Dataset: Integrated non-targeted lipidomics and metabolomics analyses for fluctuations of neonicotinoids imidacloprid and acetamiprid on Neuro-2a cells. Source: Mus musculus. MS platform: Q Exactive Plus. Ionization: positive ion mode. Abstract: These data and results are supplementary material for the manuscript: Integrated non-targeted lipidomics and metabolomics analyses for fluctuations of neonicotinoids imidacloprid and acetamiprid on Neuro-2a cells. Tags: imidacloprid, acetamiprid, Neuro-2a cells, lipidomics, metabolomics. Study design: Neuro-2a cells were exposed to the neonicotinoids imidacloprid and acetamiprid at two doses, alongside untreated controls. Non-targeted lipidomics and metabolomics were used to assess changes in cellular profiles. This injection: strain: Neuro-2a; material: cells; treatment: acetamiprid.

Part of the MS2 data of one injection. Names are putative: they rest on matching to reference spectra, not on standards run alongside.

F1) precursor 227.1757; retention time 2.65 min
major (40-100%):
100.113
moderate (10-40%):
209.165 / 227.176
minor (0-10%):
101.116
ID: Ion formula C12H23N2O2+; adduct and structure open.
Peaks: m/z 227.176 C12H23N2O2+ (precursor); m/z 209.165 C12H21N2O+ loss of H2O; m/z 100.113 C6H14N+

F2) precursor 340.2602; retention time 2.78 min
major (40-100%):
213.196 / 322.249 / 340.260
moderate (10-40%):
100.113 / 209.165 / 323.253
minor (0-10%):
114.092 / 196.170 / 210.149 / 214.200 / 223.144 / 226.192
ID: Ion formula C18H34N3O3+; adduct and structure open.
Peaks: m/z 340.260 C18H34N3O3+ (precursor); m/z 322.249 C18H32N3O2+ loss of H2O; m/z 226.192 C12H24N3O+; m/z 223.144 C12H19N2O2+; m/z 213.196 C12H25N2O+; m/z 210.149 C12H20NO2+; m/z 209.165 C12H21N2O+; m/z 196.170 C12H22NO+; m/z 114.092 C6H12NO+; m/z 100.113 C6H14N+

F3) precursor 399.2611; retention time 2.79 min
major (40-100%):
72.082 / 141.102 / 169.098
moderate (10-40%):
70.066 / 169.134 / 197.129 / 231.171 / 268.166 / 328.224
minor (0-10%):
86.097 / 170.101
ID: Ion C19H35N4O5+, likely [M+H]+ of C19H34N4O5; structure open. Likely class: Polypeptides.
Peaks: m/z 328.224 C16H30N3O4+ loss of C3H5NO; m/z 268.166 C13H22N3O3+; m/z 231.171 C11H23N2O3+; m/z 197.129 C10H17N2O2+; m/z 169.134 C9H17N2O+; m/z 169.098 C8H13N2O2+; m/z 141.102 C7H13N2O+; m/z 86.097 C5H12N+; m/z 72.082 C4H10N+; m/z 70.066 C4H8N+
Candidates for C19H34N4O5 [M+H]+, with the chance of each: CC(C)CC(NC(=O)C(NC(=O)C1CCCN1C(=O)C(C)N)C(C)C)C(=O)O (in silico) (0.10); CCC(C)C(NC(=O)C(NC(=O)C1CCCN1C(=O)C(C)N)C(C)C)C(=O)O (in silico) (0.05); other (0.85)

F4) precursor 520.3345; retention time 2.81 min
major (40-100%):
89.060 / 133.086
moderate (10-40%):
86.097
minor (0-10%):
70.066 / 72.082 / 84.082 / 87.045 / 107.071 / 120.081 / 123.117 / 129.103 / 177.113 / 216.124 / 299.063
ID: Ion formula C22H50NO12+; adduct and structure open. Likely class: Organooxygen compounds.
Peaks: m/z 216.124 C10H18NO4+; m/z 177.113 C8H17O4+; m/z 133.086 C6H13O3+; m/z 123.117 C9H15+; m/z 107.071 C4H11O3+; m/z 89.060 C4H9O2+; m/z 87.045 C4H7O2+

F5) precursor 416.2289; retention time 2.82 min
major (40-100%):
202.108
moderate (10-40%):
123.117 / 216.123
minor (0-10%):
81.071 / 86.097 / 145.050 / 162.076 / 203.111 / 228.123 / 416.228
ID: Ion C20H34NO8+, likely [M+H]+ of C20H33NO8; structure open.
Peaks: m/z 416.228 C20H34NO8+ (precursor); m/z 228.123 C11H18NO4+; m/z 216.123 C10H18NO4+; m/z 202.108 C9H16NO4+; m/z 162.076 C6H12NO4+; m/z 145.050 C6H9O4+; m/z 123.117 C9H15+; m/z 86.097 C5H12N+; m/z 81.071 C6H9+
Candidates for C20H33NO8 [M+H]+, with the chance of each: COC(=O)CCC(=O)OC1CC(C)(C)N(CCOC(=O)CCC(=O)O)C(C)(C)C1 (in silico) (0.21); other (0.79)

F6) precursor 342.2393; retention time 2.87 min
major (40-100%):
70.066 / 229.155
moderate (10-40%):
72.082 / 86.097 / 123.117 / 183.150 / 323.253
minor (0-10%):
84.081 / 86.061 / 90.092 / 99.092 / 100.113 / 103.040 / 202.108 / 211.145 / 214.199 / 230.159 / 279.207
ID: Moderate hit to diprotin A, C1(C(=O)NC(C(=O)O)C(C)CC)CCCN1C(=O)C(N)C(C)CC; C17H31N3O4 as [M+H]+. The formula is firmer than the structure.
Peaks: m/z 229.155 C11H21N2O3+; m/z 211.145 C11H19N2O2+; m/z 183.150 C10H19N2O+; m/z 86.097 C5H12N+; m/z 84.081 C5H10N+; m/z 72.082 C4H10N+; m/z 70.066 C4H8N+

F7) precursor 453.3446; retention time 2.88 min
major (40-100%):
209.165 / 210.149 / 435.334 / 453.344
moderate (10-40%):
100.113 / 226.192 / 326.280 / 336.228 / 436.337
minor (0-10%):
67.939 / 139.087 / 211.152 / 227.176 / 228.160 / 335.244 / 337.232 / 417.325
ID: Ion formula C24H45N4O4+; adduct and structure open. Likely class: Lactams.
Peaks: m/z 453.344 C24H45N4O4+ (precursor); m/z 435.334 C24H43N4O3+ loss of H2O; m/z 417.325 C24H41N4O2+ loss of 2 H2O; m/z 336.228 C18H30N3O3+; m/z 326.280 C18H36N3O2+; m/z 228.160 C12H22NO3+; m/z 227.176 C12H23N2O2+; m/z 226.192 C12H24N3O+; m/z 210.149 C12H20NO2+; m/z 209.165 C12H21N2O+; m/z 139.087 C7H11N2O+; m/z 100.113 C6H14N+

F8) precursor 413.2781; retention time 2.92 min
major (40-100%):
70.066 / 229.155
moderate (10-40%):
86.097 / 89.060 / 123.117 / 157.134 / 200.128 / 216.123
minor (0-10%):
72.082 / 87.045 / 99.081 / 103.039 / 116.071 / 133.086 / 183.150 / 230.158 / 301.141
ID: Ion C20H37N4O5+, likely [M+H]+ of C20H36N4O5; structure open. Likely class: Polypeptides.
Peaks: m/z 229.155 C11H21N2O3+; m/z 216.123 C10H18NO4+; m/z 200.128 C10H18NO3+; m/z 183.150 C10H19N2O+; m/z 157.134 C8H17N2O+; m/z 123.117 C9H15+; m/z 116.071 C5H10NO2+; m/z 103.039 C4H7O3+; m/z 99.081 C6H11O+; m/z 87.045 C4H7O2+; m/z 86.097 C5H12N+; m/z 72.082 C4H10N+; m/z 70.066 C4H8N+

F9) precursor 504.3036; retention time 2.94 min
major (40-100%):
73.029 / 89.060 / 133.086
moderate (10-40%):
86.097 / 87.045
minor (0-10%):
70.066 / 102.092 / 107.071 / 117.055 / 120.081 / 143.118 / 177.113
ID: Ion C21H46NO12+, likely [M+NH4]+ of C21H42O12; structure open.
Peaks: m/z 177.113 C8H17O4+; m/z 133.086 C6H13O3+; m/z 117.055 C5H9O3+; m/z 107.071 C4H11O3+; m/z 89.060 C4H9O2+; m/z 87.045 C4H7O2+; m/z 73.029 C3H5O2+

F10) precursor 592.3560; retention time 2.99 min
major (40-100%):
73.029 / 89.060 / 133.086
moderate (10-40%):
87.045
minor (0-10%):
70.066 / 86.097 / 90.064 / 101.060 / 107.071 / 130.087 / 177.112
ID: Ion C25H54NO14+, likely [M+NH4]+ of C25H50O14; structure open. Likely class: Carboxylic acids and derivatives.
Peaks: m/z 177.112 C8H17O4+; m/z 133.086 C6H13O3+; m/z 107.071 C4H11O3+; m/z 101.060 C5H9O2+; m/z 89.060 C4H9O2+; m/z 87.045 C4H7O2+; m/z 73.029 C3H5O2+
Candidates for C25H50O14 [M+NH4]+, with the chance of each: O=COCCOCCOCCOCCOCCOCCOCCOCCOCCOCCOCCOCCO (in silico) (0.19); COC(=O)COCCOCCOCCOCCOCCOCCOCCOCCOCCOCCOCCO (0.05); O=C(O)CCOCCOCCOCCOCCOCCOCCOCCOCCOCCOCCOCCO (0.04); other (0.72)

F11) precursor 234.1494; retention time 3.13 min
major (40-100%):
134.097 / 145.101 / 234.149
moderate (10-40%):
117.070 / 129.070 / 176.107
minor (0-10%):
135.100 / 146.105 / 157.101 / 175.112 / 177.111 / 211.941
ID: Ion formula C14H20NO2+; adduct and structure open.
Peaks: m/z 234.149 C14H20NO2+ (precursor); m/z 176.107 C11H14NO+ loss of C3H6O; m/z 175.112 C12H15O+ loss of C2H5NO; m/z 157.101 C12H13+ loss of C2H7NO2; m/z 145.101 C11H13+ loss of C3H7NO2; m/z 134.097 C9H12N+; m/z 129.070 C10H9+; m/z 117.070 C9H9+

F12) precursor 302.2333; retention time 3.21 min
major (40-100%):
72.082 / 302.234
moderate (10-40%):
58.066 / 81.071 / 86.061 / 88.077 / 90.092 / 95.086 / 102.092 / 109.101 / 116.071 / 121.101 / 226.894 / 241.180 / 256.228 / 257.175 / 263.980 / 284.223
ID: Tentative composition C16H32NO4+.
Peaks: m/z 302.234 C16H32NO4+ (precursor); m/z 284.223 C16H30NO3+ loss of H2O; m/z 257.175 C14H25O4+ loss of C2H7N; m/z 256.228 C15H30NO2+ loss of CH2O2; m/z 121.101 C9H13+; m/z 116.071 C5H10NO2+; m/z 109.101 C8H13+; m/z 102.092 C5H12NO+; m/z 95.086 C7H11+; m/z 90.092 C4H12NO+; m/z 88.077 C4H10NO+; m/z 86.061 C4H8NO+; m/z 81.071 C6H9+; m/z 72.082 C4H10N+; m/z 58.066 C3H8N+

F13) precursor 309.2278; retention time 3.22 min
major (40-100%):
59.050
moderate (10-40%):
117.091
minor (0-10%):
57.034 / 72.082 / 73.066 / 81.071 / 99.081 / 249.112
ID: Ion C15H33O6+, likely [M+H]+ of C15H32O6; structure open. Likely class: Organooxygen compounds.
Peaks: m/z 117.091 C6H13O2+; m/z 99.081 C6H11O+; m/z 81.071 C6H9+; m/z 73.066 C4H9O+; m/z 59.050 C3H7O+; m/z 57.034 C3H5O+
Candidates for C15H32O6 [M+H]+, with the chance of each: PPG (5), CC(O)COC(C)COC(C)COC(C)COC(C)CO (0.28); CC(O)COCC(C)OC(C)COCC(C)OC(C)CO (0.08); CC(O)COC(C)COCC(C)OCC(C)OCC(C)O (0.04); OCCCOCCCOCCCOCCCOCCCO (0.03); other (0.57)

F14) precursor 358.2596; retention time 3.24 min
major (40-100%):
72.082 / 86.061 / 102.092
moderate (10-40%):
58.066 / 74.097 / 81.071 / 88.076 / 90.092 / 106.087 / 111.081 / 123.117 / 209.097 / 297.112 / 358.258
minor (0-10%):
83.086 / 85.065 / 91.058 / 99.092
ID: Level 4: C19H35NO5 | [M+H]+.
Peaks: m/z 358.258 C19H36NO5+ (precursor); m/z 123.117 C9H15+; m/z 111.081 C7H11O+; m/z 106.087 C4H12NO2+; m/z 102.092 C5H12NO+; m/z 90.092 C4H12NO+; m/z 88.076 C4H10NO+; m/z 86.061 C4H8NO+; m/z 85.065 C5H9O+; m/z 83.086 C6H11+; m/z 81.071 C6H9+; m/z 74.097 C4H12N+; m/z 72.082 C4H10N+; m/z 58.066 C3H8N+

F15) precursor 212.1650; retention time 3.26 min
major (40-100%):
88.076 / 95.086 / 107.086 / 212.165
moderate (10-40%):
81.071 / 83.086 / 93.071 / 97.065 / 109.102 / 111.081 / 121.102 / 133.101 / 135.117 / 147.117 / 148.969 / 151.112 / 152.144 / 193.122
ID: Ion formula C12H22NO2+; adduct and structure open.
Peaks: m/z 212.165 C12H22NO2+ (precursor); m/z 152.144 C10H18N+ loss of C2H4O2; m/z 151.112 C10H15O+ loss of C2H7NO; m/z 147.117 C11H15+ loss of CH7NO2; m/z 135.117 C10H15+ loss of C2H7NO2; m/z 133.101 C10H13+ loss of C2H9NO2; m/z 121.102 C9H13+ loss of C3H9NO2; m/z 111.081 C7H11O+; m/z 109.102 C8H13+; m/z 107.086 C8H11+; m/z 97.065 C6H9O+; m/z 95.086 C7H11+; m/z 93.071 C7H9+; m/z 83.086 C6H11+; m/z 81.071 C6H9+

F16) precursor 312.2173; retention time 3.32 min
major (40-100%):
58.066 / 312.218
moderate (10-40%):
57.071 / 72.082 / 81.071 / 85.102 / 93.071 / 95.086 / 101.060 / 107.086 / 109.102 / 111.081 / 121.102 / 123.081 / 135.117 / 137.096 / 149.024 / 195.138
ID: Tentative composition C17H30NO4+.
Peaks: m/z 312.218 C17H30NO4+ (precursor); m/z 195.138 C12H19O2+; m/z 149.024 C8H5O3+; m/z 137.096 C9H13O+; m/z 135.117 C10H15+; m/z 123.081 C8H11O+; m/z 121.102 C9H13+; m/z 111.081 C7H11O+; m/z 109.102 C8H13+; m/z 107.086 C8H11+; m/z 101.060 C5H9O2+; m/z 95.086 C7H11+; m/z 93.071 C7H9+; m/z 85.102 C6H13+; m/z 81.071 C6H9+; m/z 57.071 C4H9+

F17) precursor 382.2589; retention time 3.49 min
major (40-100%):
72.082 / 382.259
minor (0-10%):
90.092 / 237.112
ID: Tentative composition C21H36NO5+.
Peaks: m/z 382.259 C21H36NO5+ (precursor); m/z 90.092 C4H12NO+; m/z 72.082 C4H10N+

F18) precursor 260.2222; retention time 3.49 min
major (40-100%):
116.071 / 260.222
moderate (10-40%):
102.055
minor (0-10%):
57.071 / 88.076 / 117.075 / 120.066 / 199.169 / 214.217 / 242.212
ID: Ion C14H30NO3+, likely [M+H]+ of C14H29NO3; structure open.
Peaks: m/z 260.222 C14H30NO3+ (precursor); m/z 242.212 C14H28NO2+ loss of H2O; m/z 214.217 C13H28NO+ loss of CH2O2; m/z 199.169 C12H23O2+ loss of C2H7NO; m/z 120.066 C4H10NO3+; m/z 116.071 C5H10NO2+; m/z 102.055 C4H8NO2+; m/z 88.076 C4H10NO+; m/z 57.071 C4H9+

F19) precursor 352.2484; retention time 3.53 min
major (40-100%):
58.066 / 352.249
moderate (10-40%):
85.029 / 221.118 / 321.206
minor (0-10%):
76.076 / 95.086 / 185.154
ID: Ion formula C20H34NO4+; adduct and structure open.
Peaks: m/z 352.249 C20H34NO4+ (precursor); m/z 321.206 C19H29O4+ loss of CH5N; m/z 221.118 C13H17O3+; m/z 185.154 C11H21O2+; m/z 95.086 C7H11+; m/z 85.029 C4H5O2+; m/z 76.076 C3H10NO+; m/z 58.066 C3H8N+

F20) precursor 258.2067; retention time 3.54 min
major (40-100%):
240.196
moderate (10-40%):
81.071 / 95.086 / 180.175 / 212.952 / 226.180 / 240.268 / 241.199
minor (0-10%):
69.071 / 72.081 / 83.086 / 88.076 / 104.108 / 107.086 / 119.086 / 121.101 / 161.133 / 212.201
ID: Ion formula C14H28NO3+; adduct and structure open.
Peaks: m/z 240.196 C14H26NO2+ loss of H2O; m/z 226.180 C13H24NO2+ loss of CH4O; m/z 212.201 C13H26NO+ loss of CH2O2; m/z 180.175 C12H22N+ loss of C2H6O3; m/z 161.133 C12H17+ loss of C2H11NO3; m/z 121.101 C9H13+; m/z 119.086 C9H11+; m/z 107.086 C8H11+; m/z 104.108 C5H14NO+; m/z 95.086 C7H11+; m/z 88.076 C4H10NO+; m/z 83.086 C6H11+; m/z 81.071 C6H9+; m/z 72.081 C4H10N+; m/z 69.071 C5H9+

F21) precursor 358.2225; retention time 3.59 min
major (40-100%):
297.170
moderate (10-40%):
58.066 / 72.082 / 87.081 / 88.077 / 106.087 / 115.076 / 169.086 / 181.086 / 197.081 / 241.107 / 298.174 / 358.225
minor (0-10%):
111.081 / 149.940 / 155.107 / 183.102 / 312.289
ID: Tentative composition C18H32NO6+.
Peaks: m/z 358.225 C18H32NO6+ (precursor); m/z 297.170 C16H25O5+ loss of C2H7NO; m/z 241.107 C12H17O5+; m/z 197.081 C10H13O4+; m/z 183.102 C10H15O3+; m/z 181.086 C10H13O3+; m/z 169.086 C9H13O3+; m/z 155.107 C9H15O2+; m/z 115.076 C6H11O2+; m/z 111.081 C7H11O+; m/z 106.087 C4H12NO2+; m/z 88.077 C4H10NO+; m/z 87.081 C5H11O+; m/z 72.082 C4H10N+; m/z 58.066 C3H8N+

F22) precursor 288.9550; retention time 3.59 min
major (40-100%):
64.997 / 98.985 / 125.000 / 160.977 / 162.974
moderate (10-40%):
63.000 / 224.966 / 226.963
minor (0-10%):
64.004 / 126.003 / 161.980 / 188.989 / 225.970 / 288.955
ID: Unassigned.

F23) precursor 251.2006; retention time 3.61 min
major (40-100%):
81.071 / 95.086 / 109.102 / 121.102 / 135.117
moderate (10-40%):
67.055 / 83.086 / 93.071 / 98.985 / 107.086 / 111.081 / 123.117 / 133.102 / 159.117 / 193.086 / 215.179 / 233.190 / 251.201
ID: Ion formula C16H27O2+; adduct and structure open.
Peaks: m/z 251.201 C16H27O2+ (precursor); m/z 215.179 C16H23+ loss of 2 H2O; m/z 135.117 C10H15+; m/z 133.102 C10H13+; m/z 123.117 C9H15+; m/z 121.102 C9H13+; m/z 111.081 C7H11O+; m/z 109.102 C8H13+; m/z 107.086 C8H11+; m/z 95.086 C7H11+; m/z 93.071 C7H9+; m/z 83.086 C6H11+; m/z 81.071 C6H9+; m/z 67.055 C5H7+

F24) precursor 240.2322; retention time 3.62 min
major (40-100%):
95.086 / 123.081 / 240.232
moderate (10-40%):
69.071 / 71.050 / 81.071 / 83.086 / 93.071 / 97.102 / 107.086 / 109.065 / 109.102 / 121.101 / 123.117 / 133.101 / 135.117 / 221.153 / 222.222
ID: Ion formula C15H30NO+; adduct and structure open.
Peaks: m/z 240.232 C15H30NO+ (precursor); m/z 222.222 C15H28N+ loss of H2O; m/z 123.117 C9H15+; m/z 123.081 C8H11O+; m/z 121.101 C9H13+; m/z 109.102 C8H13+; m/z 109.065 C7H9O+; m/z 107.086 C8H11+; m/z 97.102 C7H13+; m/z 95.086 C7H11+; m/z 93.071 C7H9+; m/z 83.086 C6H11+; m/z 81.071 C6H9+; m/z 71.050 C4H7O+; m/z 69.071 C5H9+

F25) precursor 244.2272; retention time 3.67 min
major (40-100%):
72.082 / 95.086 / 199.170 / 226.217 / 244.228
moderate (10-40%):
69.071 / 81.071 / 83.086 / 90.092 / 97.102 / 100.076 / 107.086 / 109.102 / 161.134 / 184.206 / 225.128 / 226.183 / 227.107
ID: Ion formula C14H30NO2+; adduct and structure open.
Peaks: m/z 244.228 C14H30NO2+ (precursor); m/z 226.217 C14H28NO+ loss of H2O; m/z 199.170 C12H23O2+ loss of C2H7N; m/z 184.206 C12H26N+ loss of C2H4O2; m/z 109.102 C8H13+; m/z 107.086 C8H11+; m/z 100.076 C5H10NO+; m/z 97.102 C7H13+; m/z 95.086 C7H11+; m/z 90.092 C4H12NO+; m/z 83.086 C6H11+; m/z 81.071 C6H9+; m/z 72.082 C4H10N+; m/z 69.071 C5H9+

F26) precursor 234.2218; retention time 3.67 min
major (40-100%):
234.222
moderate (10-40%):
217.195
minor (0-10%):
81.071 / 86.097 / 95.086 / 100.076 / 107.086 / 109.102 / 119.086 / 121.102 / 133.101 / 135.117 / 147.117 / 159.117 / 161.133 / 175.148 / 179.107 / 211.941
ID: Ion formula C16H28N+; adduct and structure open.
Peaks: m/z 234.222 C16H28N+ (precursor); m/z 217.195 C16H25+ loss of NH3; m/z 175.148 C13H19+ loss of C3H9N; m/z 161.133 C12H17+ loss of C4H11N; m/z 147.117 C11H15+ loss of C5H13N; m/z 135.117 C10H15+ loss of C6H13N; m/z 133.101 C10H13+; m/z 121.102 C9H13+; m/z 119.086 C9H11+; m/z 109.102 C8H13+; m/z 107.086 C8H11+; m/z 95.086 C7H11+; m/z 86.097 C5H12N+; m/z 81.071 C6H9+

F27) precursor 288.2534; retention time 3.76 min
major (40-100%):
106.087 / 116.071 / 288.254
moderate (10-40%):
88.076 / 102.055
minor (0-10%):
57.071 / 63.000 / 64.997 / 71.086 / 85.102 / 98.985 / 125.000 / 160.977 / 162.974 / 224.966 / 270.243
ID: Ion C16H34NO3+, likely [M+H]+ of C16H33NO3; structure open.
Peaks: m/z 288.254 C16H34NO3+ (precursor); m/z 270.243 C16H32NO2+ loss of H2O; m/z 116.071 C5H10NO2+; m/z 106.087 C4H12NO2+; m/z 102.055 C4H8NO2+; m/z 88.076 C4H10NO+; m/z 85.102 C6H13+; m/z 71.086 C5H11+; m/z 57.071 C4H9+

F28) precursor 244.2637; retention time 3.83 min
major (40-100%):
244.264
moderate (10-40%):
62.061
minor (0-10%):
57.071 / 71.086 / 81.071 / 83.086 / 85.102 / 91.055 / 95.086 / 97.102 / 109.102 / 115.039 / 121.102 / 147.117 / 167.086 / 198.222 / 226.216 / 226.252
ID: Ion C15H34NO+, likely [M+H]+ of C15H33NO; structure open.
Peaks: m/z 244.264 C15H34NO+ (precursor); m/z 198.222 C13H28N+ loss of C2H6O; m/z 109.102 C8H13+; m/z 97.102 C7H13+; m/z 95.086 C7H11+; m/z 85.102 C6H13+; m/z 83.086 C6H11+; m/z 81.071 C6H9+; m/z 71.086 C5H11+; m/z 62.061 C2H8NO+; m/z 57.071 C4H9+
Candidates for C15H33NO [M+H]+, with the chance of each: 2-(tridecan-2-ylamino)ethanol, CCCCCCCCCCCC(C)NCCO (0.45); 1-(tridecan-2-ylamino)ethanol, CCCCCCCCCCCC(C)NC(C)O (0.24); other (0.31)

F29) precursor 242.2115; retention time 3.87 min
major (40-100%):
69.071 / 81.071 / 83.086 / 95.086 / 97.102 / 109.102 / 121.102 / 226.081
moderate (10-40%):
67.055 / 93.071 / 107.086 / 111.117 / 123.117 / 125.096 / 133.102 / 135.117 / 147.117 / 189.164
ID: Ion formula C14H28NO2+; adduct and structure open.
Peaks: m/z 189.164 C14H21+ loss of 2 H2O + NH3; m/z 147.117 C11H15+ loss of C3H13NO2; m/z 133.102 C10H13+; m/z 125.096 C8H13O+; m/z 123.117 C9H15+; m/z 121.102 C9H13+; m/z 111.117 C8H15+; m/z 109.102 C8H13+; m/z 107.086 C8H11+; m/z 97.102 C7H13+; m/z 95.086 C7H11+; m/z 93.071 C7H9+; m/z 83.086 C6H11+; m/z 81.071 C6H9+; m/z 69.071 C5H9+; m/z 67.055 C5H7+
